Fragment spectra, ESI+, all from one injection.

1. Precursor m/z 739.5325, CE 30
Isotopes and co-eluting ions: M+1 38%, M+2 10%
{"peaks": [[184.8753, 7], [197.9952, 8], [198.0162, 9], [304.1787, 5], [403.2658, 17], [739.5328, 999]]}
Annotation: Unassigned. It comes off at 127 s.

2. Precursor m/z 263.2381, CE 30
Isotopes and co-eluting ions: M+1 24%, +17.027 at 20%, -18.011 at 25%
{"peaks": [[81.0701, 411, "C6H9+ (C12H22O lost)"], [83.0858, 113, "C6H11+ (C12H20O lost)"], [95.0859, 434, "C7H11+ (C11H20O lost)"], [109.1014, 298, "C8H13+ (C10H18O lost)"], [121.1015, 57, "C9H13+ (C9H18O lost)"], [123.1172, 166, "C9H15+ (C9H16O lost)"], [133.1016, 56, "C10H13+ (C8H18O lost)"], [135.1170, 46, "C10H15+ (C8H16O lost)"], [147.1170, 42, "C11H15+ (C7H16O lost)"], [163.1487, 41, "C12H19+ (C6H12O lost)"], [165.1651, 98, "C12H21+ (C6H10O lost)"], [175.1485, 45, "C13H19+ (C5H12O lost)"], [245.2273, 360, "C18H29+ (H2O lost)"], [263.2379, 999, "C18H31O+ (precursor)"]]}
Annotation: Composition C18H31O+; not identified further. Likely class: Fatty Acyls. It comes off at 127 s.

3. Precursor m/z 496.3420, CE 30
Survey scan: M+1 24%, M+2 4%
{"peaks": [[86.0965, 131, "C5H12N+"], [104.1073, 851, "C5H14NO+"], [125.0004, 31], [184.0740, 999, "C5H15NO4P+"], [344.2420, 23], [478.3293, 87], [496.3406, 459, "C24H51NO7P+ (precursor)"]]}
Annotation: LPC 16:0, C24H50NO7P, [M+H]+; lysophosphatidylcholine by its class-specific fragments. It comes off at 127 s.

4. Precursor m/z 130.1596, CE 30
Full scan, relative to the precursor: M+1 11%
{"peaks": [[74.0967, 47, "C4H12N+ (C4H8 lost)"], [86.0967, 11], [88.1124, 794, "C5H14N+ (C3H6 lost)"], [130.1596, 999, "C8H20N+ (precursor)"]]}
Annotation: Composition C8H20N+; not identified further. Likely class: Organonitrogen compounds. It comes off at 128 s.

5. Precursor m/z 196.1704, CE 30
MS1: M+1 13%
{"peaks": [[81.0700, 7, "C6H9+ (C6H13NO lost)"], [84.0447, 8, "C4H6NO+ (C8H16 lost)"], [95.0860, 8, "C7H11+ (C5H11NO lost)"], [196.1703, 999, "C12H22NO+ (precursor)"]]}
Annotation: Composition C12H22NO+; not identified further. It comes off at 128 s.

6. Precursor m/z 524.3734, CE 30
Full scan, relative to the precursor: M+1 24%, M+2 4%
{"peaks": [[86.0967, 122, "C5H12N+"], [104.1073, 464, "C5H14NO+"], [125.0005, 58, "C2H6O4P+"], [158.8226, 14], [184.0742, 999, "C5H15NO4P+"], [200.9383, 16], [305.7517, 15], [506.3597, 54], [524.3727, 271, "C26H55NO7P+ (precursor)"]]}
Annotation: [M+H]+ of LPC 18:0, C26H54NO7P (rule-based lipid annotation). It comes off at 129 s.

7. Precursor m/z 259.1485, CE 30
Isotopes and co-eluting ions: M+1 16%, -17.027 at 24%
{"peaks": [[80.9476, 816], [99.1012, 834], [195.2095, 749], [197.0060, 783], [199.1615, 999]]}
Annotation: No confident match or formula. It comes off at 129 s.

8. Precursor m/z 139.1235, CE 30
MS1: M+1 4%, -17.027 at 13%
{"peaks": [[97.0766, 78, "C5H9N2+ (C3H6 lost)"], [98.0966, 79, "C6H12N+ (C2H3N lost)"], [110.0846, 26], [111.0922, 45, "C6H11N2+ (C2H4 lost)"], [129.1544, 22], [139.1235, 999, "C8H15N2+ (precursor)"]]}
Annotation: Composition C8H15N2+; not identified further. It comes off at 129 s.

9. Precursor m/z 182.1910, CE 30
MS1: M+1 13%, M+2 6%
{"peaks": [[83.0858, 54, "C6H11+ (C6H13N lost)"], [100.1124, 117, "C6H14N+ (C6H10 lost)"], [139.1235, 46], [182.1911, 999, "C12H24N+ (precursor)"]]}
Annotation: Composition C12H24N+; not identified further. It comes off at 129 s.

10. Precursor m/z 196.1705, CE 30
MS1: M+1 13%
{"peaks": [[81.0701, 7, "C6H9+ (C6H13NO lost)"], [84.0448, 11, "C4H6NO+ (C8H16 lost)"], [95.0858, 10, "C7H11+ (C5H11NO lost)"], [196.1703, 999, "C12H22NO+ (precursor)"]]}
Annotation: Composition C12H22NO+; not identified further. It comes off at 130 s.

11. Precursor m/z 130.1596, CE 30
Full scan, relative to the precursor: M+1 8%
{"peaks": [[74.0967, 34, "C4H12N+ (C4H8 lost)"], [86.0968, 18], [88.1124, 799, "C5H14N+ (C3H6 lost)"], [105.0975, 8], [130.1596, 999, "C8H20N+ (precursor)"]]}
Annotation: Composition C8H20N+; not identified further. Likely class: Organonitrogen compounds. It comes off at 131 s.

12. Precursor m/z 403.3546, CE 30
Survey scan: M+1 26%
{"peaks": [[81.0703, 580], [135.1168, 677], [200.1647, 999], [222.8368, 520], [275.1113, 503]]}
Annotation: Unassigned. It comes off at 131 s.

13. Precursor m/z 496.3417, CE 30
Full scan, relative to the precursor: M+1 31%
{"peaks": [[86.0966, 124, "C5H12N+"], [104.1073, 657, "C5H14NO+"], [184.0740, 999, "C5H15NO4P+"], [362.6670, 28], [406.3102, 23], [427.8293, 29], [478.3288, 44], [496.3402, 348, "C24H51NO7P+ (precursor)"]]}
Annotation: Lipid: LPC 16:0 (C24H50NO7P, [M+H]+). Branching and the place of the chain on the backbone are not determined. It comes off at 131 s.

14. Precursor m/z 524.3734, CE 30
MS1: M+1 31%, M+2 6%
{"peaks": [[86.0967, 137, "C5H12N+"], [104.1074, 785, "C5H14NO+"], [125.0004, 54, "C2H6O4P+"], [184.0349, 10], [184.0741, 999, "C5H15NO4P+"], [258.1115, 20], [341.3067, 29], [506.3622, 102, "C26H53NO6P+ (H2O lost)"], [524.3730, 477, "C26H55NO7P+ (precursor)"]]}
Annotation: lysophosphatidylcholine; LPC 18:0; C26H54NO7P; [M+H]+. The spectrum gives chain length, not branching or attachment site. It comes off at 131 s.

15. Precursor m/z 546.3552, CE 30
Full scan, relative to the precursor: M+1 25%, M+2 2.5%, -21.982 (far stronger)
{"peaks": [[71.0733, 14], [71.0858, 13], [86.0967, 170, "C5H12N+"], [104.1073, 999, "C5H14NO+"], [146.9823, 183, "C2H5NaO4P+"], [341.3062, 121, "C21H41O3+"], [487.2812, 810, "C23H45NaO7P+ (C3H9N lost)"], [487.3646, 14], [546.3553, 366, "C26H54NNaO7P+ (precursor)"]]}
Annotation: C26H54NO7P, seen as [M+Na]+: LPC 18:0. Compound class: lysophosphatidylcholine. It comes off at 132 s.

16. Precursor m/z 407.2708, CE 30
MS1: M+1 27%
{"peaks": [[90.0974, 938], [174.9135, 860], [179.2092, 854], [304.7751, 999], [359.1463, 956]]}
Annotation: No confident match or formula. It comes off at 132 s.

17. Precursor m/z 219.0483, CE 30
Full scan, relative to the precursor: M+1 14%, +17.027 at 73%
{"peaks": [[77.0392, 74, "C6H5+ (C6H6O2S lost)"], [82.9452, 118], [89.0603, 44], [89.8810, 20], [90.9773, 22], [95.0495, 711, "C6H7O+ (C6H4OS lost)"], [105.0451, 188], [141.0009, 999, "C6H5O2S+ (C6H6 lost)"], [162.1465, 20], [188.8470, 21], [219.0483, 935, "C12H11O2S+ (precursor)"]]}
Annotation: Composition C12H11O2S+; not identified further. Likely class: Benzene and substituted derivatives. It comes off at 132 s.

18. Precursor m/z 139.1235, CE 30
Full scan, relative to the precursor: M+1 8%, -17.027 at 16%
{"peaks": [[97.0761, 22, "C5H9N2+ (C3H6 lost)"], [98.0966, 86, "C6H12N+ (C2H3N lost)"], [111.0922, 110, "C6H11N2+ (C2H4 lost)"], [139.1235, 999, "C8H15N2+ (precursor)"]]}
Annotation: Composition C8H15N2+; not identified further. It comes off at 132 s.

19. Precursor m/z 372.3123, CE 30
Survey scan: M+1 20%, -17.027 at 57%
{"peaks": [[81.0701, 842, "C6H9+"], [95.0858, 796, "C7H11+"], [97.1013, 118, "C7H13+"], [109.1019, 440, "C8H13+"], [121.1022, 285, "C9H13+"], [123.1171, 328, "C9H15+"], [133.1020, 218, "C10H13+"], [147.1174, 222, "C11H15+"], [149.1331, 114, "C11H17+"], [161.1339, 222, "C12H17+"], [175.1489, 126, "C13H19+ (C8H23NO4 lost)"], [245.2274, 687, "C18H29+ (C3H13NO4 lost)"], [263.2391, 999], [337.2744, 380, "C21H37O3+ (H2O + NH3 lost)"]]}
Annotation: C21H38O4, seen as [M+NH4]+: MG 18:2. Class: monoacylglycerol. It comes off at 133 s.

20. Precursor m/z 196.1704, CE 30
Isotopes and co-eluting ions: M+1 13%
{"peaks": [[81.0700, 6, "C6H9+ (C6H13NO lost)"], [84.0446, 7, "C4H6NO+ (C8H16 lost)"], [95.0860, 8, "C7H11+ (C5H11NO lost)"], [178.1596, 5, "C12H20N+ (H2O lost)"], [196.1703, 999, "C12H22NO+ (precursor)"]]}
Annotation: Composition C12H22NO+; not identified further. It comes off at 133 s.

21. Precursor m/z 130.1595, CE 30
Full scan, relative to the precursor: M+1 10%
{"peaks": [[74.0966, 39, "C4H12N+ (C4H8 lost)"], [88.1124, 718, "C5H14N+ (C3H6 lost)"], [102.1419, 8], [122.9952, 8], [130.1595, 999, "C8H20N+ (precursor)"]]}
Annotation: Composition C8H20N+; not identified further. Likely class: Organonitrogen compounds. It comes off at 133 s.

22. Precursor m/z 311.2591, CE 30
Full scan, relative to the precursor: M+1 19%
{"peaks": [[71.0857, 302, "C5H11+"], [81.0701, 300, "C6H9+"], [95.0859, 194, "C7H11+"], [109.1013, 122, "C8H13+"], [121.1018, 243, "C9H13+ (C10H22O3 lost)"], [123.0807, 47, "C8H11O+ (C11H24O2 lost)"], [123.1169, 162, "C9H15+ (C10H20O3 lost)"], [139.1115, 91, "C9H15O+ (C10H20O2 lost)"], [141.1278, 751, "C9H17O+ (C10H18O2 lost)"], [169.1595, 215, "C11H21O+ (C8H14O2 lost)"], [183.1385, 999, "C11H19O2+ (C8H16O lost)"], [198.1991, 99], [251.2376, 304, "C17H31O+ (C2H4O2 lost)"], [279.2326, 444, "C18H31O2+ (CH4O lost)"]]}
Annotation: Composition C19H35O3+; not identified further. It comes off at 134 s.

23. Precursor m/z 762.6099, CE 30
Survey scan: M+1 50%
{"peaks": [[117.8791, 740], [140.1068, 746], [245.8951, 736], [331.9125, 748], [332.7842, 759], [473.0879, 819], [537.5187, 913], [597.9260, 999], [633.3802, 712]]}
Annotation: Unassigned. It comes off at 134 s.

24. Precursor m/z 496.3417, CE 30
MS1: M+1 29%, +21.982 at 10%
{"peaks": [[86.0964, 142, "C5H12N+"], [104.1073, 838, "C5H14NO+"], [124.9999, 22], [184.0741, 999, "C5H15NO4P+"], [304.1695, 52], [478.3298, 115, "C24H49NO6P+ (H2O lost)"], [496.3401, 399, "C24H51NO7P+ (precursor)"]]}
Annotation: [M+H]+ of LPC 16:0, C24H50NO7P (rule-based lipid annotation). It comes off at 135 s.

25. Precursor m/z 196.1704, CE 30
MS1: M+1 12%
{"peaks": [[81.0704, 7, "C6H9+ (C6H13NO lost)"], [84.0447, 8, "C4H6NO+ (C8H16 lost)"], [95.0859, 9, "C7H11+ (C5H11NO lost)"], [196.1703, 999, "C12H22NO+ (precursor)"]]}
Annotation: Composition C12H22NO+; not identified further. It comes off at 135 s.

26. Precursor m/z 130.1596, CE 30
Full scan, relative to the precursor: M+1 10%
{"peaks": [[74.0966, 53, "C4H12N+ (C4H8 lost)"], [86.0965, 15], [88.1124, 814, "C5H14N+ (C3H6 lost)"], [130.1595, 999, "C8H20N+ (precursor)"]]}
Annotation: Composition C8H20N+; not identified further. Likely class: Organonitrogen compounds. It comes off at 136 s.

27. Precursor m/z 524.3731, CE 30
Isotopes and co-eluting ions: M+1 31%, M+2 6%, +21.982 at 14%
{"peaks": [[86.0967, 136, "C5H12N+"], [104.1073, 720, "C5H14NO+"], [125.0003, 43, "C2H6O4P+"], [184.0740, 999, "C5H15NO4P+"], [258.1108, 22], [341.3069, 30], [506.3627, 92, "C26H53NO6P+ (H2O lost)"], [524.3730, 414, "C26H55NO7P+ (precursor)"]]}
Annotation: [M+H]+ of LPC 18:0, C26H54NO7P (rule-based lipid annotation). It comes off at 136 s.

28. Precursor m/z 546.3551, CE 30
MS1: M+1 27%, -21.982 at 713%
{"peaks": [[71.0732, 10], [86.0967, 167, "C5H12N+"], [104.1074, 999, "C5H14NO+"], [146.9824, 190, "C2H5NaO4P+"], [198.8283, 10], [341.3063, 100, "C21H41O3+"], [443.2546, 24, "C21H41NaO6P+ (C5H13NO lost)"], [487.2209, 18], [487.2813, 879, "C23H45NaO7P+ (C3H9N lost)"], [546.3552, 368, "C26H54NNaO7P+ (precursor)"]]}
Annotation: C26H54NO7P, seen as [M+Na]+: LPC 18:0. Belongs to lysophosphatidylcholine. It comes off at 137 s.

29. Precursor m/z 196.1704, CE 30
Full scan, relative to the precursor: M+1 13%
{"peaks": [[81.0702, 7, "C6H9+ (C6H13NO lost)"], [84.0448, 9, "C4H6NO+ (C8H16 lost)"], [95.0858, 9, "C7H11+ (C5H11NO lost)"], [196.1703, 999, "C12H22NO+ (precursor)"]]}
Annotation: Composition C12H22NO+; not identified further. It comes off at 137 s.

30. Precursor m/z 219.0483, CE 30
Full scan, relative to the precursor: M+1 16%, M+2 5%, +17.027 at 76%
{"peaks": [[77.0390, 36], [82.9451, 100], [89.0598, 74], [90.9766, 31], [95.0495, 709, "C6H7O+ (C6H4OS lost)"], [105.0450, 166], [141.0009, 956, "C6H5O2S+ (C6H6 lost)"], [142.9773, 20], [168.9967, 18], [219.0482, 999, "C12H11O2S+ (precursor)"]]}
Annotation: Composition C12H11O2S+; not identified further. Likely class: Benzene and substituted derivatives. It comes off at 138 s.

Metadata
MS platform: Thermo Q Exactive Plus Orbitrap
Study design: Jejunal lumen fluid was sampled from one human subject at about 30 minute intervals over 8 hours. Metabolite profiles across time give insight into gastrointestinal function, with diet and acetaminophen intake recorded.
Method: CSH, positive mode
Run type: pooled QC
This injection: material: Jejunum
Project: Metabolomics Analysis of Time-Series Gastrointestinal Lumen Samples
